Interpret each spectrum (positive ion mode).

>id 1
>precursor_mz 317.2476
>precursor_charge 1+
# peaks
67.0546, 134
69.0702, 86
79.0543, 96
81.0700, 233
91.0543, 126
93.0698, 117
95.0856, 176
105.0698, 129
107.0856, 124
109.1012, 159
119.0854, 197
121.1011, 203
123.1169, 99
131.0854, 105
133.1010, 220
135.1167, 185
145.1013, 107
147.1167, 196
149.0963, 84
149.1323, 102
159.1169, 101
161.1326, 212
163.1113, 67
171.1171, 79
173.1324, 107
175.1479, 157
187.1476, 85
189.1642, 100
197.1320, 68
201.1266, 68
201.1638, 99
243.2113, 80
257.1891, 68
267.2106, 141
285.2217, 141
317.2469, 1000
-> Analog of FA 20:5 ethyl ester; mass difference -14.0157, -CH2. So [M+H]+ of C21H32O2. Suggests one CH2 fewer (demethylated form or lower homolog). It comes off at 507 s.
Peak formulas, by exact mass: 67.0546 C5H7+; 69.0702 C5H9+; 79.0543 C6H7+; 81.0700 C6H9+; 91.0543 C7H7+; 93.0698 C7H9+; 95.0856 C7H11+; 105.0698 C8H9+; 107.0856 C8H11+; 109.1012 C8H13+; 119.0854 C9H11+; 121.1011 C9H13+; 123.1169 C9H15+; 131.0854 C10H11+; 133.1010 C10H13+; 135.1167 C10H15+; 145.1013 C11H13+; 147.1167 C11H15+; 149.0963 C10H13O+; 149.1323 C11H17+; 159.1169 C12H15+; 161.1326 C12H17+; 163.1113 C11H15O+; 171.1171 C13H15+; 173.1324 C13H17+; 175.1479 C13H19+; 187.1476 C14H19+; 189.1642 C14H21+; 201.1266 C14H17O+; 201.1638 C15H21+; 243.2113 C18H27+ loss of C3H6O2; 267.2106 C20H27+ loss of CH6O2; 285.2217 C20H29O+ loss of CH4O; 317.2469 precursor

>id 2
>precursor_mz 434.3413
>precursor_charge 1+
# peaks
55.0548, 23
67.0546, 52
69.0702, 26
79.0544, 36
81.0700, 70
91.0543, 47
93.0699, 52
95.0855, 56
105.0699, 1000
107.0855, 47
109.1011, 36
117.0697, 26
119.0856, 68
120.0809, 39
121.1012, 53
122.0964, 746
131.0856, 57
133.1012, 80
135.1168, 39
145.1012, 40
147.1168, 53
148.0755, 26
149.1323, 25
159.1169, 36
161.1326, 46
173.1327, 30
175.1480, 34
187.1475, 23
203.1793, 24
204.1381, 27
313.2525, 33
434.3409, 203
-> C30H44NO+; most likely C30H43NO as [M+H]+. No structure assigned. Class: Fatty Acyls. Estimated probability 0.85. It comes off at 508 s.
Peak formulas, by exact mass: 67.0546 C5H7+; 81.0700 C6H9+; 91.0543 C7H7+; 93.0699 C7H9+; 95.0855 C7H11+; 105.0699 C8H9+; 107.0855 C8H11+; 119.0856 C9H11+; 121.1012 C9H13+; 122.0964 C8H12N+; 131.0856 C10H11+; 133.1012 C10H13+; 145.1012 C11H13+; 147.1168 C11H15+; 161.1326 C12H17+; 434.3409 precursor

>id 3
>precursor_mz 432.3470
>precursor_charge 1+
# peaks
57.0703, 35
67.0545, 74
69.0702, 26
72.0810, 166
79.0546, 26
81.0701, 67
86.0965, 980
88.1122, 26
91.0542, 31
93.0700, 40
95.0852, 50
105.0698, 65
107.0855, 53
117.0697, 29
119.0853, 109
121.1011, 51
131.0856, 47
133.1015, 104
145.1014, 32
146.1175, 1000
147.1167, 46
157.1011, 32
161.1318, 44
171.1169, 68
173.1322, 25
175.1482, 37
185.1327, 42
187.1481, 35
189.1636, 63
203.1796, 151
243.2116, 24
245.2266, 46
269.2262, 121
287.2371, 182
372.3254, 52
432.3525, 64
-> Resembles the [M+H]+ spectrum of FA 20:4 amide of leucine (m/z 418.3316); the precursor differs by +CH2. Likely C27H45NO3, observed as [M+H]+. Likely change: one more CH2 (methylated form or homolog). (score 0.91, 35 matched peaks). It comes off at 511 s.
Peak formulas, by exact mass: 57.0703 C4H9+; 67.0545 C5H7+; 69.0702 C5H9+; 79.0546 C6H7+; 81.0701 C6H9+; 86.0965 C5H12N+; 91.0542 C7H7+; 93.0700 C7H9+; 95.0852 C7H11+; 105.0698 C8H9+; 107.0855 C8H11+; 117.0697 C9H9+; 119.0853 C9H11+; 121.1011 C9H13+; 131.0856 C10H11+; 133.1015 C10H13+; 145.1014 C11H13+; 146.1175 C7H16NO2+; 147.1167 C11H15+; 157.1011 C12H13+; 161.1318 C12H17+; 171.1169 C13H15+; 173.1322 C13H17+; 175.1482 C13H19+; 185.1327 C14H17+; 187.1481 C14H19+; 189.1636 C14H21+; 203.1796 C15H23+; 245.2266 C18H29+; 269.2262 C20H29+; 287.2371 C20H31O+

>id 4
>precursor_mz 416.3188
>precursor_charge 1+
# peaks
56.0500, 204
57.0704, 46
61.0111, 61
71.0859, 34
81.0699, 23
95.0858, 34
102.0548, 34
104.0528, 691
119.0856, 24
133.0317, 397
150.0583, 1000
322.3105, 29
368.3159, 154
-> Level 2: C23H45NO3S | [M+H]+ | CCCCCCCCCCCCCCCCCC(=O)NC(CCSC)C(=O)O Chain isomers are possible. It comes off at 511 s.
Peak formulas, by exact mass: 56.0500 C3H6N+; 57.0704 C4H9+; 61.0111 C2H5S+; 71.0859 C5H11+; 81.0699 C6H9+; 95.0858 C7H11+; 102.0548 C4H8NO2+; 104.0528 C4H10NS+; 119.0856 C9H11+; 133.0317 C5H9O2S+; 150.0583 C5H12NO2S+; 322.3105 C21H40NO+ loss of C2H6O2S; 368.3159 C22H42NO3+ loss of CH4S

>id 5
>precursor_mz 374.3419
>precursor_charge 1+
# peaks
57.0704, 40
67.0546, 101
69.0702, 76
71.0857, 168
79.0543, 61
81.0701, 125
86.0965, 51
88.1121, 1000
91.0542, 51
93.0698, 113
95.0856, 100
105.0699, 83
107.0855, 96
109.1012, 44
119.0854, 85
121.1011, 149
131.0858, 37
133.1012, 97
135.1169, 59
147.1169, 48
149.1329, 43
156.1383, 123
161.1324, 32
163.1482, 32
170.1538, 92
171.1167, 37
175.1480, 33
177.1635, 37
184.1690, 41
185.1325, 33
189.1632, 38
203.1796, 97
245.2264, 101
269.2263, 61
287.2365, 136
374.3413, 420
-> C25H44NO+; most likely C25H43NO as [M+H]+. No structure assigned. Class: Fatty Acyls. Estimated probability 0.95. It comes off at 513 s.
Peak formulas, by exact mass: 67.0546 C5H7+; 69.0702 C5H9+; 71.0857 C5H11+; 79.0543 C6H7+; 81.0701 C6H9+; 86.0965 C5H12N+; 88.1121 C5H14N+; 91.0542 C7H7+; 93.0698 C7H9+; 95.0856 C7H11+; 105.0699 C8H9+; 107.0855 C8H11+; 109.1012 C8H13+; 119.0854 C9H11+; 121.1011 C9H13+; 133.1012 C10H13+; 135.1169 C10H15+; 147.1169 C11H15+; 149.1329 C11H17+; 156.1383 C9H18NO+; 170.1538 C10H20NO+; 184.1690 C11H22NO+; 203.1796 C15H23+; 245.2264 C18H29+; 287.2365 C20H31O+ loss of C5H13N; 374.3413 precursor
Structure candidates for C25H43NO [M+H]+, most likely first: CCCCC=CCC=CCC=CCC=CCCCCC(=O)NCCCCC (in silico) 17%; something else 83%

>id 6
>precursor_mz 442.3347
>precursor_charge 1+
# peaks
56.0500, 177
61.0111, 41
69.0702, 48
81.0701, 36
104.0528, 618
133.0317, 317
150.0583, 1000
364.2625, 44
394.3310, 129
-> Level 3: C25H47NO3S | [M+H]+ | FA 20:1 amide of methionine or isomer. The chain is known only by its carbons and double bonds. Class: N-acyl amide. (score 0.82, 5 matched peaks). It comes off at 517 s.
Peak formulas, by exact mass: 81.0701 C6H9+; 104.0528 C4H10NS+; 133.0317 C5H9O2S+; 150.0583 C5H12NO2S+; 394.3310 C24H44NO3+ loss of CH4S

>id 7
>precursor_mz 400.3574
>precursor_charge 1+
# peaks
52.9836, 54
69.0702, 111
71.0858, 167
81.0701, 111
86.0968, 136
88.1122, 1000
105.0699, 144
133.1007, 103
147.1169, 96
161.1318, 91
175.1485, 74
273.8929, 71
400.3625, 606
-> Unassigned. It comes off at 517 s.

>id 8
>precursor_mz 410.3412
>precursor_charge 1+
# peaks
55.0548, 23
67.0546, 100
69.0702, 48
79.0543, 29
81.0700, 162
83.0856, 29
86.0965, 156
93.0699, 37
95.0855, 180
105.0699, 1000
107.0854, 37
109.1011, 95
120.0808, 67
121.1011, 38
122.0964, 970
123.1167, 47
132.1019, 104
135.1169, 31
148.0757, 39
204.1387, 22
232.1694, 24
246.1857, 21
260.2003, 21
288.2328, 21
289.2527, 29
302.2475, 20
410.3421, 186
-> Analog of FA 18:2 amide of phenethylamine; mass difference +26.0157, +C2H2. Likely C28H43NO, observed as [M+H]+. Suggests C2H2 more (two carbons and a double bond). It comes off at 518 s.
Peak formulas, by exact mass: 79.0543 C6H7+; 81.0700 C6H9+; 83.0856 C6H11+; 86.0965 C5H12N+; 93.0699 C7H9+; 95.0855 C7H11+; 105.0699 C8H9+; 107.0854 C8H11+; 109.1011 C8H13+; 120.0808 C8H10N+; 121.1011 C9H13+; 122.0964 C8H12N+; 123.1167 C9H15+; 135.1169 C10H15+; 148.0757 C9H10NO+; 204.1387 C13H18NO+; 232.1694 C15H22NO+; 246.1857 C16H24NO+; 260.2003 C17H26NO+; 288.2328 C19H30NO+; 289.2527 C20H33O+; 302.2475 C20H32NO+; 410.3421 precursor

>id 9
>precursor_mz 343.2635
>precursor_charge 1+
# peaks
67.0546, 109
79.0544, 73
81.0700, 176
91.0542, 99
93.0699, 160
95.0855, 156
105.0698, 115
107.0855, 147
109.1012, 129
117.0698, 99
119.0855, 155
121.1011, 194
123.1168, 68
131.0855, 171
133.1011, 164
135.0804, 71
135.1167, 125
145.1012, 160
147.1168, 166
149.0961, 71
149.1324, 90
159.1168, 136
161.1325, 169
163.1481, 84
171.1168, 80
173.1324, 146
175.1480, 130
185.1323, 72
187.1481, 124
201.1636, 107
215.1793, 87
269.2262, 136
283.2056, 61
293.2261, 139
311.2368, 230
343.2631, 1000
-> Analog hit: FA 22:6 | [M+H]+ | delta +14.0157 | +CH2. So [M+H]+ of C23H34O2. Most simply one more CH2 (methylated form or homolog), position undetermined. The scaffold is a hypothesis. It comes off at 518 s.
Peak formulas, by exact mass: 67.0546 C5H7+; 79.0544 C6H7+; 81.0700 C6H9+; 91.0542 C7H7+; 93.0699 C7H9+; 95.0855 C7H11+; 105.0698 C8H9+; 107.0855 C8H11+; 109.1012 C8H13+; 117.0698 C9H9+; 119.0855 C9H11+; 121.1011 C9H13+; 123.1168 C9H15+; 131.0855 C10H11+; 133.1011 C10H13+; 135.1167 C10H15+; 145.1012 C11H13+; 147.1168 C11H15+; 149.0961 C10H13O+; 149.1324 C11H17+; 159.1168 C12H15+; 161.1325 C12H17+; 163.1481 C12H19+; 171.1168 C13H15+; 173.1324 C13H17+; 175.1480 C13H19+; 185.1323 C14H17+; 187.1481 C14H19+; 201.1636 C15H21+; 215.1793 C16H23+; 269.2262 C20H29+ loss of C3H6O2; 293.2261 C22H29+ loss of CH6O2; 311.2368 C22H31O+ loss of CH4O; 343.2631 precursor

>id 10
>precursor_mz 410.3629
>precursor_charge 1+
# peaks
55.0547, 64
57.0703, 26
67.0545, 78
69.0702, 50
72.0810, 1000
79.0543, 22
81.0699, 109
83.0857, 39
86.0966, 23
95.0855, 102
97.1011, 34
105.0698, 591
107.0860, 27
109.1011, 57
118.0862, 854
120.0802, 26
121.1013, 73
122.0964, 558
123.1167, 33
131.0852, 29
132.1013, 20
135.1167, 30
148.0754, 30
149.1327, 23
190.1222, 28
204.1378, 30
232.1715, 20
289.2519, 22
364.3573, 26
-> C25H48NO3+; most likely C25H47NO3 as [M+H]+. No structure assigned. Class: Carboxylic acids and derivatives. Estimated probability 0.99. It comes off at 523 s.
Peak formulas, by exact mass: 55.0547 C4H7+; 67.0545 C5H7+; 69.0702 C5H9+; 72.0810 C4H10N+; 81.0699 C6H9+; 95.0855 C7H11+; 105.0698 C8H9+; 109.1011 C8H13+; 118.0862 C5H12NO2+; 121.1013 C9H13+; 122.0964 C8H12N+

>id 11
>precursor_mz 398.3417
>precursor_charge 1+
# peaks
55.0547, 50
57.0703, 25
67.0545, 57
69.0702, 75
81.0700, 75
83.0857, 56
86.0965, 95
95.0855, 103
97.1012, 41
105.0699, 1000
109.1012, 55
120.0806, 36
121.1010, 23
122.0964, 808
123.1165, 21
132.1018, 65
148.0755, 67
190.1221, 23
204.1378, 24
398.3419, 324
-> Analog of FA 18:2 amide of phenethylamine; mass difference +14.0157, +CH2. Ion C27H44NO+, neutral C27H43NO. Probably one more CH2 (methylated form or homolog); the site is not known. It comes off at 524 s.
Peak formulas, by exact mass: 81.0700 C6H9+; 83.0857 C6H11+; 86.0965 C5H12N+; 95.0855 C7H11+; 97.1012 C7H13+; 105.0699 C8H9+; 109.1012 C8H13+; 120.0806 C8H10N+; 121.1010 C9H13+; 122.0964 C8H12N+; 123.1165 C9H15+; 148.0755 C9H10NO+; 190.1221 C12H16NO+; 204.1378 C13H18NO+; 398.3419 precursor

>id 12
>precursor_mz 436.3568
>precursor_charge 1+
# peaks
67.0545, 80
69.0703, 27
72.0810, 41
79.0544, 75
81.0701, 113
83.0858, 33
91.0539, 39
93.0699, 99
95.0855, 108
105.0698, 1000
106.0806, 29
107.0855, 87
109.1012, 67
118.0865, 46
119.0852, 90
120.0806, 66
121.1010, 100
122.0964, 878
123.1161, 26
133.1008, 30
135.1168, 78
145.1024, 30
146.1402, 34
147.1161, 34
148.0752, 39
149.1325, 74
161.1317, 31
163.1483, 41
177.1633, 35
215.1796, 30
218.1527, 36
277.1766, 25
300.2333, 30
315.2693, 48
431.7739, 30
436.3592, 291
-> Level 3: related to FA 18:3 amide of phenethylamine, with +C4H6 (+54.0470 Da). Likely C30H45NO, observed as [M+H]+. The scaffold is a hypothesis. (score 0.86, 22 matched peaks). It comes off at 527 s.
Peak formulas, by exact mass: 79.0544 C6H7+; 81.0701 C6H9+; 83.0858 C6H11+; 91.0539 C7H7+; 93.0699 C7H9+; 95.0855 C7H11+; 105.0698 C8H9+; 107.0855 C8H11+; 109.1012 C8H13+; 120.0806 C8H10N+; 121.1010 C9H13+; 122.0964 C8H12N+; 123.1161 C9H15+; 133.1008 C10H13+; 135.1168 C10H15+; 147.1161 C11H15+; 148.0752 C9H10NO+; 149.1325 C11H17+; 161.1317 C12H17+; 163.1483 C12H19+; 177.1633 C13H21+; 215.1796 C16H23+; 436.3592 precursor

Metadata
Source given for the study: environmental samples
MS platform: Q Exactive
Method: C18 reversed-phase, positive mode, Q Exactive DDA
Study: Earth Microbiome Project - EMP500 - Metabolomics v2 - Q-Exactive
